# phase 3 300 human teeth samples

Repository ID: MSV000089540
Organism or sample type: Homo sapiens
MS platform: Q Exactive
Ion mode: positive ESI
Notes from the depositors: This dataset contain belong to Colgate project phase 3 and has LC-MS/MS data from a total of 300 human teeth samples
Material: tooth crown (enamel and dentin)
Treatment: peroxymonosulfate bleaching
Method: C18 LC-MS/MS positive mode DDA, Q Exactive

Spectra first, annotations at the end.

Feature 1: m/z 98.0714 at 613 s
54.0344/19 "C3H4N+ (CH4N2 lost)"
57.0452/25 "C2H5N2+ (C2H3N lost)"
71.0607/2
81.0450/97 "C4H5N2+ (NH3 lost)"
98.0714/100 "C4H8N3+ (precursor)"
Feature 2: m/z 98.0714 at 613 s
54.0344/28 "C3H4N+ (CH4N2 lost)"
57.0453/34 "C2H5N2+ (C2H3N lost)"
71.0608/3
81.0450/100 "C4H5N2+ (NH3 lost)"
82.0483/7
82.0653/7
98.0714/93 "C4H8N3+ (precursor)"
Feature 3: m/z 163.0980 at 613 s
54.0344/8 "C3H4N+ (C5H7N3 lost)"
56.0133/3
56.0500/9 "C3H6N+ (C5H5N3 lost)"
59.0611/5 "C2H7N2+ (C6H4N2 lost)"
61.9055/3
61.9369/3
66.0481/3
68.0498/4
81.0448/9 "C4H5N2+ (C4H6N2 lost)"
82.0526/7
83.0242/78
83.0561/8
83.0606/22 "C4H7N2+ (C4H4N2 lost)"
97.0762/8 "C5H9N2+ (C3H2N2 lost)"
98.0715/8 "C4H8N3+ (C4H3N lost)"
107.0606/19 "C6H7N2+ (C2H4N2 lost)"
111.0919/8
122.0713/21 "C6H8N3+ (C2H3N lost)"
123.0668/7
123.0919/8
124.0510/27
124.0875/100 "C6H10N3+ (C2HN lost)"
125.0826/29 "C5H9N4+ (C3H2 lost)"
125.0950/8
136.0872/5 "C7H10N3+ (HCN lost)"
138.1032/9
148.0870/37
153.9286/4
Feature 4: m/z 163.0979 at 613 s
54.0343/4
55.0378/3
56.0137/3
56.0500/3
59.0609/4 "C2H7N2+ (C6H4N2 lost)"
67.0294/4
81.0450/7 "C4H5N2+ (C4H6N2 lost)"
82.0403/2
82.0528/4
82.0651/3
83.0242/67
83.0559/4
83.0605/14 "C4H7N2+ (C4H4N2 lost)"
85.0763/3
95.0602/3
97.0762/4 "C5H9N2+ (C3H2N2 lost)"
98.0714/5 "C4H8N3+ (C4H3N lost)"
107.0606/10 "C6H7N2+ (C2H4N2 lost)"
111.0798/3
111.0917/6
122.0716/16 "C6H8N3+ (C2H3N lost)"
123.0666/5
123.0798/5
123.0918/8
124.0511/16
124.0875/100 "C6H10N3+ (C2HN lost)"
125.0825/61 "C5H9N4+ (C3H2 lost)"
138.1029/7
148.0874/26
149.0820/9 "C7H9N4+ (CH2 lost)"
Feature 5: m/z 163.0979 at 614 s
54.0344/43 "C3H4N+ (C5H7N3 lost)"
80.0371/3
81.0450/57 "C4H5N2+ (C4H6N2 lost)"
82.0528/79
95.0608/3
105.0337/6
121.0638/9
122.0716/57 "C6H8N3+ (C2H3N lost)"
123.0794/100
136.0872/7 "C7H10N3+ (HCN lost)"
140.0825/11
163.0979/46 "C8H11N4+ (precursor)"
Feature 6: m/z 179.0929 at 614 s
56.0136/5 "C2H2NO+ (C6H9N3 lost)"
58.0657/2
59.0608/3
68.0498/4 "C4H6N+ (C4H5N3O lost)"
69.0451/2
81.0447/2
95.0605/19 "C5H7N2+ (C3H4N2O lost)"
96.0556/8 "C4H6N3+ (C4H5NO lost)"
97.0396/11 "C4H5N2O+ (C4H6N2 lost)"
97.0759/5 "C5H9N2+ (C3H2N2O lost)"
110.0713/9 "C5H8N3+ (C3H3NO lost)"
111.0918/4
120.0565/2
121.0634/3
121.0759/3
122.0712/4 "C6H8N3+ (C2H3NO lost)"
124.0875/4
136.0870/12 "C7H10N3+ (HNCO lost)"
137.0826/100 "C6H9N4+ (C2H2O lost)"
138.0667/4
138.0860/3
138.1032/8
151.0971/4
161.0824/16 "C8H9N4+ (H2O lost)"
161.0940/2
162.1021/5
179.0935/16 "C8H11N4O+ (precursor)"
Feature 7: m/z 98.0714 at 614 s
54.0344/25 "C3H4N+ (CH4N2 lost)"
57.0453/30 "C2H5N2+ (C2H3N lost)"
71.0607/3
81.0450/100 "C4H5N2+ (NH3 lost)"
82.0483/7
82.0653/7
98.0714/93 "C4H8N3+ (precursor)"
Feature 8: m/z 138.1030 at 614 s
56.0501/6 "C3H6N+ (C4H6N2 lost)"
56.8892/2
57.0452/9 "C2H5N2+ (C5H7N lost)"
58.0293/58
58.0657/8 "C3H8N+ (C4H4N2 lost)"
59.0609/8 "C2H7N2+ (C5H5N lost)"
70.0656/4 "C4H8N+ (C3H4N2 lost)"
71.0607/4
73.0760/3
80.0495/3
81.0450/7 "C4H5N2+ (C3H7N lost)"
82.0653/9 "C5H8N+ (C2H4N2 lost)"
85.0764/3
95.0606/16 "C5H7N2+ (C2H5N lost)"
96.0810/4
96.9128/2
97.0762/14 "C5H9N2+ (C2H3N lost)"
98.0473/5
98.0714/100 "C4H8N3+ (C3H4 lost)"
99.0556/24
99.0748/4
99.0918/11 "C5H11N2+ (C2HN lost)"
111.0916/5 "C6H11N2+ (HCN lost)"
112.0873/8 "C5H10N3+ (C2H2 lost)"
116.9722/11
122.0715/47 "C6H8N3+ (CH4 lost)"
123.0920/17
Feature 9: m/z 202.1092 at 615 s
79.0292/5 "C4H3N2+ (C6H9N3 lost)"
93.0449/4
95.0605/3
119.0435/2
120.0558/15 "C6H6N3+ (C4H6N2 lost)"
121.0638/4
123.0811/3
124.0874/3
128.1439/9
134.0717/4 "C7H8N3+ (C3H4N2 lost)"
161.0824/100 "C8H9N4+ (C2H3N lost)"
162.0872/4
175.0989/5 "C9H11N4+ (HCN lost)"
179.0930/16
202.1091/19 "C10H12N5+ (precursor)"
Feature 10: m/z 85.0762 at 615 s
58.0657/11 "C3H8N+ (HCN lost)"
68.0499/100 "C4H6N+ (NH3 lost)"
68.9225/5
71.0248/4
76.8917/4
80.9412/5
85.0761/72 "C4H9N2+ (precursor)"
Feature 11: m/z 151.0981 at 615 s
67.0295/15 "C3H3N2+ (C4H8N2 lost)"
68.0327/6
68.0499/8 "C4H6N+ (C3H5N3 lost)"
69.0450/19 "C3H5N2+ (C4H6N2 lost)"
83.0605/5 "C4H7N2+ (C3H4N2 lost)"
93.0448/8 "C5H5N2+ (C2H6N2 lost)"
108.0562/4 "C5H6N3+ (C2H5N lost)"
109.0764/8 "C6H9N2+ (CH2N2 lost)"
110.0716/41 "C5H8N3+ (C2H3N lost)"
111.0794/62
122.0712/8 "C6H8N3+ (CH3N lost)"
124.0874/10 "C6H10N3+ (HCN lost)"
134.0716/10 "C7H8N3+ (NH3 lost)"
151.0980/100 "C7H11N4+ (precursor)"
Feature 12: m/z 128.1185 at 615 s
59.0608/15 "C2H7N2+ (C4H7N lost)"
60.0449/10
70.0655/23 "C4H8N+ (C2H6N2 lost)"
83.0605/6 "C4H7N2+ (C2H7N lost)"
84.0810/2
85.0762/5 "C4H9N2+ (C2H5N lost)"
111.0919/100 "C6H11N2+ (NH3 lost)"
128.1186/14 "C6H14N3+ (precursor)"
Feature 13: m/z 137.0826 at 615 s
54.0345/9 "C3H4N+ (C3H5N3 lost)"
55.0296/25 "C2H3N2+ (C4H6N2 lost)"
55.0422/28
56.0500/32 "C3H6N+ (C3H3N3 lost)"
67.0295/5 "C3H3N2+ (C3H6N2 lost)"
68.0498/8 "C4H6N+ (C2H3N3 lost)"
69.0450/7 "C3H5N2+ (C3H4N2 lost)"
79.0294/8 "C4H3N2+ (C2H6N2 lost)"
80.0495/6 "C5H6N+ (CH3N3 lost)"
81.0447/6 "C4H5N2+ (C2H4N2 lost)"
83.0606/11 "C4H7N2+ (C2H2N2 lost)"
95.0605/28 "C5H7N2+ (CH2N2 lost)"
96.0557/100 "C4H6N3+ (C2H3N lost)"
97.0762/11 "C5H9N2+ (CN2 lost)"
109.0763/16
110.0716/14 "C5H8N3+ (HCN lost)"
110.0787/5
119.0607/6
137.0824/69 "C6H9N4+ (precursor)"
Feature 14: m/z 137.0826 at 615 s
55.0295/4
56.0500/50 "C3H6N+ (C3H3N3 lost)"
57.0214/6
57.0452/12 "C2H5N2+ (C4H4N2 lost)"
58.0292/10
70.0657/4
80.0497/3
81.0451/22 "C4H5N2+ (C2H4N2 lost)"
82.0653/4 "C5H8N+ (CHN3 lost)"
83.0607/4 "C4H7N2+ (C2H2N2 lost)"
95.0604/10 "C5H7N2+ (CH2N2 lost)"
97.0761/17 "C5H9N2+ (CN2 lost)"
98.0478/29
98.0714/100 "C4H8N3+ (C2HN lost)"
99.0553/4
111.0923/3
112.0871/7
116.9720/8
121.0762/12
122.0717/42
125.1198/3
Feature 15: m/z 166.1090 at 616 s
56.0503/3
59.0609/4 "C2H7N2+ (C5H5N3 lost)"
83.0243/19
83.0604/7 "C4H7N2+ (C3H5N3 lost)"
107.0604/7 "C6H7N2+ (CH5N3 lost)"
109.0762/4
111.0920/4
122.0716/8 "C6H8N3+ (CH4N2 lost)"
123.0912/4
124.0506/4
124.0872/58 "C6H10N3+ (CH2N2 lost)"
125.0825/100 "C5H9N4+ (C2H3N lost)"
148.0872/13
149.0820/14 "C7H9N4+ (NH3 lost)"
150.1026/4
166.1083/19 "C7H12N5+ (precursor)"
Feature 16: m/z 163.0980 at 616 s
54.0344/54 "C3H4N+ (C5H7N3 lost)"
55.0377/4
81.0450/58 "C4H5N2+ (C4H6N2 lost)"
82.0290/2
82.0527/92
83.0242/24
83.0560/6
83.0606/5 "C4H7N2+ (C4H4N2 lost)"
95.0606/7 "C5H7N2+ (C3H4N2 lost)"
98.0714/5 "C4H8N3+ (C4H3N lost)"
105.0334/2
107.0608/4 "C6H7N2+ (C2H4N2 lost)"
122.0716/60 "C6H8N3+ (C2H3N lost)"
123.0795/100
124.0511/9
124.0869/10 "C6H10N3+ (C2HN lost)"
136.0874/11 "C7H10N3+ (HCN lost)"
140.0823/17
146.0718/2
148.0872/8
163.0980/53 "C8H11N4+ (precursor)"
Feature 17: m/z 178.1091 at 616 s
56.0137/4
59.0609/8 "C2H7N2+ (C6H5N3 lost)"
62.9879/3
63.0378/3
68.0499/10 "C4H6N+ (C4H6N4 lost)"
69.0448/3
83.0604/5 "C4H7N2+ (C4H5N3 lost)"
95.0605/21 "C5H7N2+ (C3H5N3 lost)"
96.0557/12 "C4H6N3+ (C4H6N2 lost)"
97.0398/4
97.0762/5 "C5H9N2+ (C3H3N3 lost)"
109.0767/4
110.0713/14 "C5H8N3+ (C3H4N2 lost)"
111.0924/3
120.0560/9 "C6H6N3+ (C2H6N2 lost)"
122.0714/6 "C6H8N3+ (C2H4N2 lost)"
124.0872/8 "C6H10N3+ (C2H2N2 lost)"
128.1202/4
136.0873/31 "C7H10N3+ (CH2N2 lost)"
137.0826/100 "C6H9N4+ (C2H3N lost)"
151.0981/10 "C7H11N4+ (HCN lost)"
161.0824/36 "C8H9N4+ (NH3 lost)"
178.1090/43 "C8H12N5+ (precursor)"
Feature 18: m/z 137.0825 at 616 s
54.0346/5 "C3H4N+ (C3H5N3 lost)"
56.0375/6
56.0501/42 "C3H6N+ (C3H3N3 lost)"
57.0214/6
57.0451/9 "C2H5N2+ (C4H4N2 lost)"
58.0292/13
58.0658/6
80.0496/4 "C5H6N+ (CH3N3 lost)"
81.0452/20 "C4H5N2+ (C2H4N2 lost)"
83.0607/6 "C4H7N2+ (C2H2N2 lost)"
95.0604/9 "C5H7N2+ (CH2N2 lost)"
97.0762/16 "C5H9N2+ (CN2 lost)"
98.0477/35
98.0714/100 "C4H8N3+ (C2HN lost)"
99.0559/5
112.0868/6
121.0763/7
122.0716/34

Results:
1 (98.0714): Ion formula C4H8N3+; adduct and structure open.
2 (98.0714): Ion formula C4H8N3+; adduct and structure open.
3 (163.0980): Ion formula C8H11N4+; adduct and structure open.
4 (163.0979): Ion formula C8H11N4+; adduct and structure open.
5 (163.0979): Ion formula C8H11N4+; adduct and structure open.
6 (179.0929): Ion formula C8H11N4O+; adduct and structure open.
7 (98.0714): Ion formula C4H8N3+; adduct and structure open.
8 (138.1030): Ion formula C7H12N3+; adduct and structure open.
9 (202.1092): Ion formula C10H12N5+; adduct and structure open.
10 (85.0762): Ion formula C4H9N2+; adduct and structure open.
11 (151.0981): Ion formula C7H11N4+; adduct and structure open.
12 (128.1185): Ion formula C6H14N3+; adduct and structure open.
Ranked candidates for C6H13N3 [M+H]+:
- 10% 2-(2-methyl-4,5-dihydroimidazol-1-yl)ethanamine, CC1=NCCN1CCN
- 90% none of these
13 (137.0826): Ion formula C6H9N4+; adduct and structure open.
14 (137.0826): Ion formula C6H9N4+; adduct and structure open.
15 (166.1090): Ion formula C7H12N5+; adduct and structure open.
16 (163.0980): Ion formula C8H11N4+; adduct and structure open.
17 (178.1091): Ion formula C8H12N5+; adduct and structure open.
18 (137.0825): Ion formula C6H9N4+; adduct and structure open.
